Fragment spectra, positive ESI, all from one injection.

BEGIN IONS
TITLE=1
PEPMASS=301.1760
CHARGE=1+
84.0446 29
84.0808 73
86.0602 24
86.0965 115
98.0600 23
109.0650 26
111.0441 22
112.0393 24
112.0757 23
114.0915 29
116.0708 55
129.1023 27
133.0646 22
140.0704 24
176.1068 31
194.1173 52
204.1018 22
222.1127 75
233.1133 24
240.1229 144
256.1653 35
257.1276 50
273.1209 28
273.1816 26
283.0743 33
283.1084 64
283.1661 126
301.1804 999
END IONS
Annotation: Not annotated. Elutes at 140 s.

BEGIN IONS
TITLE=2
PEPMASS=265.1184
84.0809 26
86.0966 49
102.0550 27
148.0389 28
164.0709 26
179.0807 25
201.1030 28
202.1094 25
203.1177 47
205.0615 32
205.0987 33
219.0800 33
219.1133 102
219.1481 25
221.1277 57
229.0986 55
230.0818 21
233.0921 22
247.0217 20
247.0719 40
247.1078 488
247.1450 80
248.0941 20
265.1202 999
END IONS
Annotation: Not annotated. Elutes at 139 s.

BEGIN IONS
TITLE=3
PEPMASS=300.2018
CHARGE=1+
86.0965 176
89.0598 999 C4H9O2+
116.0706 245
133.0859 621
141.1022 53
157.1336 105
177.1122 193
195.1229 49 C8H19O5+
229.1546 78
282.0934 42
283.1752 511 C12H27O7+ (NH3 lost)
END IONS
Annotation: Ion formula C12H30NO7+; adduct and structure open. Elutes at 179 s.

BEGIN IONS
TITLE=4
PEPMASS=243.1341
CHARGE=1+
84.0445 617 C4H6NO+
84.0808 95 C5H10N+
86.0965 999 C5H12N+
95.0491 101 C6H7O+
98.0601 53 C5H8NO+
100.0754 57 C5H10NO+
109.0650 73 C7H9O+
114.0913 243 C6H12NO+
116.0704 61 C5H10NO2+
126.0913 70 C7H12NO+
129.0657 89 C5H9N2O2+
130.0861 90 C6H12NO2+
131.1179 112 C6H15N2O+
132.1019 584 C6H14NO2+
137.0597 71 C8H9O2+
141.0658 76 C6H9N2O2+
151.0753 64 C9H11O2+ (C2H8N2O2 lost)
158.0811 119 C7H12NO3+ (C4H7NO lost)
165.0544 51 C9H9O3+ (C2H10N2O lost)
166.0864 58 C9H12NO2+ (C2H7NO2 lost)
171.1123 53 C8H15N2O2+ (C3H4O2 lost)
171.1489 70 C9H19N2O+ (C2O3 lost)
175.1073 246 C7H15N2O3+ (C4H4O lost)
179.0682 67
180.1015 54 C10H14NO2+ (CH5NO2 lost)
197.1284 665 C10H17N2O2+ (CH2O2 lost)
225.1234 144 C11H17N2O3+ (H2O lost)
243.1344 430 C11H19N2O4+ precursor
END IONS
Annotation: Ion formula C11H19N2O4+; adduct and structure open. Class: Carboxylic acids and derivatives. Elutes at 138 s.

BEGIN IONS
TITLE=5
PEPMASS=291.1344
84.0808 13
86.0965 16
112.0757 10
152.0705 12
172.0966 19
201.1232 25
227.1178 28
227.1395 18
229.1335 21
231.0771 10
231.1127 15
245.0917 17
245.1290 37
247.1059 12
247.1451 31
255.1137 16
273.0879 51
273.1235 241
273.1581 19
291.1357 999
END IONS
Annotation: Unassigned. Elutes at 144 s.

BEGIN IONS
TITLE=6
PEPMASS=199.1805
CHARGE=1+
86.0965 43 C5H12N+
114.0913 999 C6H12NO+ (C5H11N lost)
131.1178 703 C6H15N2O+ (C5H8 lost)
199.1802 173 C11H23N2O+ precursor
END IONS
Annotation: Likely formula C11H22N2O ([M+H]+, ion C11H23N2O+). Elutes at 156 s.
Possible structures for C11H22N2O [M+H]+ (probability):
- CC(=O)NCCCCNC1CCCC1, p=0.16
- not listed, p=0.84

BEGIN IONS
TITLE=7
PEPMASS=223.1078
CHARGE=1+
120.0808 999 C8H10N+
166.0863 615 C9H12NO2+ (C2H3NO lost)
177.1024 249 C10H13N2O+ (CH2O2 lost)
181.0993 54
205.0981 72 C11H13N2O2+ (H2O lost)
205.1344 74
223.1086 136 C11H15N2O3+ precursor
END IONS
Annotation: [M+H]+ of C11H14N2O3. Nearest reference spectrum Glycyl-L-phenylalanine, NCC(=O)NC(Cc1ccccc1)C(=O)O; the fit is partial, so an isomer is as likely. Belongs to Organic acids and derivatives > Carboxylic acids and derivatives. Elutes at 165 s.

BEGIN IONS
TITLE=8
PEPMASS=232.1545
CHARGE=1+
85.0286 999 C4H5O2+
86.0965 418 C5H12N+
87.0998 312
99.0441 212 C5H7O2+
141.0527 41
173.0776 184
END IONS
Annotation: Ion formula C11H22NO4+; adduct and structure open. Class: Fatty Acyls. Elutes at 143 s.

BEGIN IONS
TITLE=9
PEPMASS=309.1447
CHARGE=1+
84.0809 38 C5H10N+
86.0966 42 C5H12N+
120.0808 63 C8H10N+
126.0913 23 C7H12NO+
129.1019 17 C6H13N2O+
136.0759 14 C8H10NO+
140.0705 16 C7H10NO2+
231.1144 23
245.0941 20
245.1296 39
247.1110 19
247.1447 46 C14H19N2O2+ (CH2O3 lost)
249.0886 18
249.1239 32 C13H17N2O3+ (C2H4O2 lost)
259.1071 25 C14H15N2O3+ (CH6O2 lost)
263.1034 17 C13H15N2O4+ (C2H6O lost)
263.1396 55 C14H19N2O3+ (CH2O2 lost)
264.1321 15
265.1564 21
273.0870 18
273.1234 84 C15H17N2O3+ (2 H2O lost)
277.0825 18
277.1189 39 C14H17N2O4+ (CH4O lost)
291.0979 70
291.1341 279 C15H19N2O4+ (H2O lost)
291.1702 16
292.1219 16
309.1457 999 C15H21N2O5+ precursor
END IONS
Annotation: Likely formula C15H20N2O5 ([M+H]+, ion C15H21N2O5+). Elutes at 154 s.

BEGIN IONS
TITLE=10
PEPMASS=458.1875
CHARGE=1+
87.0442 561 C4H7O2+
97.0285 190 C5H5O2+
111.0441 999 C6H7O2+
129.0545 41 C6H9O3+
141.0183 48 C6H5O4+
155.0339 489 C7H7O4+
187.0602 76 C8H11O5+
458.1898 66 C17H32NO13+ precursor
END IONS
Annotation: Likely formula C17H28O13 ([M+NH4]+, ion C17H32NO13+). Class: Organooxygen compounds. Elutes at 151 s.

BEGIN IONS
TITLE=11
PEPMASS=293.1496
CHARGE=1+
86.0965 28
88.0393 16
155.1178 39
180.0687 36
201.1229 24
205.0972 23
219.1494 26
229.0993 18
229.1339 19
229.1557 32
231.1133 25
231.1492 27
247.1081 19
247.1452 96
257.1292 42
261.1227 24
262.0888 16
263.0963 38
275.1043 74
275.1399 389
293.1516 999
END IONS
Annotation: No annotation. Elutes at 160 s.

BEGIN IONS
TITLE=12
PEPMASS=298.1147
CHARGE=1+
100.0505 66 C3H6N3O+
111.0553 87 C5H7N2O+
139.0502 393 C6H7N2O2+
171.0765 112 C7H11N2O3+
181.0720 118 C7H9N4O2+
193.0720 387 C8H9N4O2+
209.0669 607 C8H9N4O3+ (C3H7NO2 lost)
221.0670 999 C9H9N4O3+ (C2H7NO2 lost)
238.0933 417 C9H12N5O3+ (C2H4O2 lost)
253.0932 46 C10H13N4O4+ (CH3NO lost)
266.0884 82 C10H12N5O4+ (CH4O lost)
270.1196 137 C10H16N5O4+ (CO lost)
298.1107 132
END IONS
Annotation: Ion formula C11H16N5O5+; adduct and structure open. Elutes at 142 s.

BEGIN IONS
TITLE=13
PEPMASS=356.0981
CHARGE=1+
86.0966 65 C5H12N+
91.0542 72 C7H7+
107.0493 72 C7H7O+
115.0391 65 C5H7O3+
119.0492 130 C8H7O+
129.0182 63 C5H5O4+
135.0440 175 C8H7O2+
136.0757 999 C8H10NO+
138.0185 130 C6H4NO3+
156.0291 320 C6H6NO4+
162.0551 91 C9H8NO2+
165.0546 120 C9H9O3+
200.0706 104 C12H10NO2+
212.0703 160 C13H10NO2+
214.0498 82 C12H8NO3+
228.0657 292 C13H10NO3+
230.0813 196 C13H12NO3+
232.0606 303 C12H10NO4+
246.0761 512 C13H12NO4+
256.0605 707 C14H10NO4+
264.0862 200 C13H14NO5+ (C2H4O4 lost)
274.0710 882 C14H12NO5+ (CH6O4 lost)
284.0555 165 C15H10NO5+ (H8O4 lost)
292.0814 968 C14H14NO6+ (CH2O2 + H2O lost)
302.0673 63
310.0921 633 C14H16NO7+ (CH2O2 lost)
320.0765 61 C15H14NO7+ (2 H2O lost)
338.1628 62
END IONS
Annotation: Ion formula C15H18NO9+; adduct and structure open. Class: Carboxylic acids and derivatives. Elutes at 163 s.

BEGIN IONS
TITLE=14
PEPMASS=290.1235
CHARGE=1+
84.0445 46 C4H6NO+
86.0965 42 C5H12N+
96.0444 54 C5H6NO+
98.0601 64 C5H8NO+
126.0550 180 C6H8NO2+
138.0550 999 C7H8NO2+
144.0655 213 C6H10NO3+
168.0655 181 C8H10NO3+
186.0762 119 C8H12NO4+
END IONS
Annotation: Ion formula C12H20NO7+; adduct and structure open. Class: Organooxygen compounds. Elutes at 156 s.
Possible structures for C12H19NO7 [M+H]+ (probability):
- C=C(C)C(=O)OC1OC(CO)C(O)C(O)C1NC(C)=O, p=0.13
- CC(=O)N(C(=O)C1CC1)C1C(O)OC(CO)C(O)C1O (in silico), p=0.04
- C=C(C)C(=O)OCC1OC(O)C(NC(C)=O)C(O)C1O, p=0.03
- not listed, p=0.80

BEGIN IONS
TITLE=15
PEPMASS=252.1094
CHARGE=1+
166.0726 60 C6H8N5O+ (C4H6O2 lost)
206.1031 65 C9H12N5O+ (CH2O2 lost)
234.0983 999 C10H12N5O2+ (H2O lost)
234.1308 46
252.1083 307 C10H14N5O3+ precursor
END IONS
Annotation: Likely formula C10H13N5O3 ([M+H]+, ion C10H14N5O3+). Elutes at 177 s.

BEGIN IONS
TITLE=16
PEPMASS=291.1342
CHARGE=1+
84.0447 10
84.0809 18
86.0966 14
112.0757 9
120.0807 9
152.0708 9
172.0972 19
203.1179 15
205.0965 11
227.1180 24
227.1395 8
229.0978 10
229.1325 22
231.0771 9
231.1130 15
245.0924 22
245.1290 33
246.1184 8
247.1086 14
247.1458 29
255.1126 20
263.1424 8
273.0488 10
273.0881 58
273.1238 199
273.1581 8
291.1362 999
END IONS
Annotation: Unassigned. Elutes at 137 s.

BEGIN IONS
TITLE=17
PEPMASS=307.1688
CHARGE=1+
84.0445 151 C4H6NO+
84.0809 949 C5H10N+
86.0602 68 C4H8NO+
86.0965 54 C5H12N+
140.0707 38 C7H10NO2+
169.1336 121 C9H17N2O+
215.1392 795 C10H19N2O3+ (C3H8OS lost)
243.1705 878 C12H23N2O3+ (CH4OS lost)
245.1289 44
247.1082 44
261.1238 55
262.1110 55 C11H20NO4S+ (C2H7N lost)
263.1405 38
271.1078 51
275.1025 52
289.0822 84
289.1186 201
289.1551 59
307.1673 999 C13H27N2O4S+ precursor
END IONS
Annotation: Ion C13H27N2O4S+; neutral C13H26N2O4S, RDBE 2; structure open. Elutes at 161 s.

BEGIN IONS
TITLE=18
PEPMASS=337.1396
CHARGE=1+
84.0445 28 C4H6NO+
84.0808 41 C5H10N+
86.0965 65 C5H12N+
120.0808 42 C8H10N+
152.0704 28 C8H10NO2+
164.0702 28 C9H10NO2+
166.0862 41 C9H12NO2+
219.1494 61 C13H19N2O+
229.1350 29
247.1443 182 C14H19N2O2+ (C2H2O4 lost)
249.0878 34 C12H13N2O4+ (C4H8O2 lost)
257.1294 29 C15H17N2O2+ (CH4O4 lost)
259.1074 41 C14H15N2O3+ (C2H6O3 lost)
265.1546 128 C14H21N2O3+ (C2O3 lost)
273.1219 52
275.1392 284 C15H19N2O3+ (CH2O3 lost)
277.1182 58 C14H17N2O4+ (C2H4O2 lost)
291.1342 63 C15H19N2O4+ (CH2O2 lost)
293.1498 107 C15H21N2O4+ (CO2 lost)
293.1865 47
301.1174 80 C16H17N2O4+ (2 H2O lost)
305.1137 125 C15H17N2O5+ (CH4O lost)
305.1782 29
319.0903 68
319.1292 308 C16H19N2O5+ (H2O lost)
319.1663 64
320.1145 34
337.1402 999 C16H21N2O6+ precursor
END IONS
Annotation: Ion formula C16H21N2O6+; adduct and structure open. Elutes at 173 s.

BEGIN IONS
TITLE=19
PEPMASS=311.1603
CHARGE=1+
84.0809 16 C5H10N+
86.0965 104 C5H12N+
115.0867 17 C5H11N2O+
116.0706 61 C5H10NO2+
133.0649 22 C9H9O+
134.0600 17 C8H8NO+
135.0441 14 C8H7O2+
135.0806 7 C9H11O+
151.0755 17 C9H11O2+
152.0707 45 C8H10NO2+
155.1179 9 C8H15N2O+
179.1186 7 C10H15N2O+
198.0759 16 C9H12NO4+
198.1127 7 C10H16NO3+
203.1543 8 C13H19N2+
209.0934 6
210.1001 15 C10H14N2O3+•
247.1444 71 C14H19N2O2+ (CH2O2 + H2O lost)
249.1599 40 C14H21N2O2+ (CH2O3 lost)
265.1187 9 C13H17N2O4+ (C2H6O lost)
265.1552 41 C14H21N2O3+ (CH2O2 lost)
275.1014 8
275.1386 13 C15H19N2O3+ (2 H2O lost)
279.1356 7
283.1649 20 C14H23N2O4+ (CO lost)
293.1140 22
293.1494 122 C15H21N2O4+ (H2O lost)
311.1609 999 C15H23N2O5+ precursor
END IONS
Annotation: Best ion formula, uncertain: C15H23N2O5+. Elutes at 170 s.

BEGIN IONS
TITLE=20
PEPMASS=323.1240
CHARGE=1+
84.0809 51 C5H10N+
85.0284 25 C4H5O2+
86.0965 59 C5H12N+
109.0648 23 C7H9O+
138.0552 25 C7H8NO2+
168.0655 23 C8H10NO3+
206.0815 24 C11H12NO3+
233.1289 28 C13H17N2O2+ (C2H2O4 lost)
243.0435 39
243.1129 23 C14H15N2O2+ (CH4O4 lost)
245.0940 28
247.1077 37 C13H15N2O3+ (C2H4O3 lost)
259.1070 48 C14H15N2O3+ (CH2O2 + H2O lost)
261.1241 71 C14H17N2O3+ (CH2O3 lost)
261.1611 23
263.1029 45 C13H15N2O4+ (C2H4O2 lost)
273.0868 296 C14H13N2O4+ (CH6O2 lost)
277.1204 67
277.1503 51
279.1349 43 C14H19N2O4+ (CO2 lost)
287.1017 59 C15H15N2O4+ (2 H2O lost)
291.0977 304 C14H15N2O5+ (CH4O lost)
291.1329 46
305.0763 34
305.1135 245 C15H17N2O5+ (H2O lost)
305.1506 140
306.1036 31
323.1245 999 C15H19N2O6+ precursor
END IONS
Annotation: Ion formula C15H19N2O6+; adduct and structure open. Elutes at 140 s.

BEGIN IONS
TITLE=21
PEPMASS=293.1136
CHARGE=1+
75.0443 61 C3H7O2+
84.0808 30 C5H10N+
85.0285 54 C4H5O2+
86.0966 32 C5H12N+
95.0493 41 C6H7O+
97.0646 37 C6H9O+
99.0443 28 C5H7O2+
111.0441 45 C6H7O2+
120.0808 29 C8H10N+
121.0648 27 C8H9O+
125.0597 43 C7H9O2+
135.0806 28 C9H11O+
139.0756 68 C8H11O2+
163.0752 43 C10H11O2+
203.1177 26 C12H15N2O+ (C2H2O4 lost)
229.0985 52
231.1126 79 C13H15N2O2+ (CH2O3 lost)
233.0929 34 C12H13N2O3+ (C2H4O2 lost)
247.1081 67 C13H15N2O3+ (CH2O2 lost)
247.1446 67
249.1226 61 C13H17N2O3+ (CO2 lost)
249.1591 30
257.0927 114 C14H13N2O3+ (2 H2O lost)
261.1236 40
275.0678 27
275.1030 406 C14H15N2O4+ (H2O lost)
275.1392 231
293.1140 999 C14H17N2O5+ precursor
END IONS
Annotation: Ion formula C14H17N2O5+; adduct and structure open. Elutes at 136 s.

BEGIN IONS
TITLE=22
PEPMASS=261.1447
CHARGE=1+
84.0445 301 C4H6NO+
86.0965 999 C5H12N+
91.0543 40 C7H7+
102.0549 74 C4H8NO2+
130.0499 156 C5H8NO3+
132.1019 695 C6H14NO2+
147.0222 45
151.0727 608
170.1175 46 C9H16NO2+ (C2H5NO3 lost)
183.0804 41
198.1122 205 C10H16NO3+ (CH5NO2 lost)
215.0864 50
215.1202 98
217.0963 43
217.1317 43
226.0867 64
233.0922 60
243.0769 106
243.1128 189
244.1181 162 C11H18NO5+ (NH3 lost)
END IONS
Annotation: Likely formula C11H20N2O5 ([M+H]+, ion C11H21N2O5+). Class: Carboxylic acids and derivatives. Elutes at 157 s.
Possible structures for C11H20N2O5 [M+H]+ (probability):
- gamma-Glutamylleucine, CC(C)CC(NC(=O)CCC(N)C(=O)O)C(=O)O, p=0.30
- gamma-Glu-Ile, CCC(C)C(NC(=O)CCC(N)C(=O)O)C(=O)O, p=0.11
- not listed, p=0.59

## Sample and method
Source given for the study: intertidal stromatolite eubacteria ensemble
Instrument: Q Exactive
Preparation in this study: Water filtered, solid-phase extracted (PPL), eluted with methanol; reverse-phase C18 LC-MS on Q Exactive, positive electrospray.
Setting: stromatolite barrage pool
Site: S7
Method: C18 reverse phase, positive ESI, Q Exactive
Material: pool water (dissolved organic matter)
Project: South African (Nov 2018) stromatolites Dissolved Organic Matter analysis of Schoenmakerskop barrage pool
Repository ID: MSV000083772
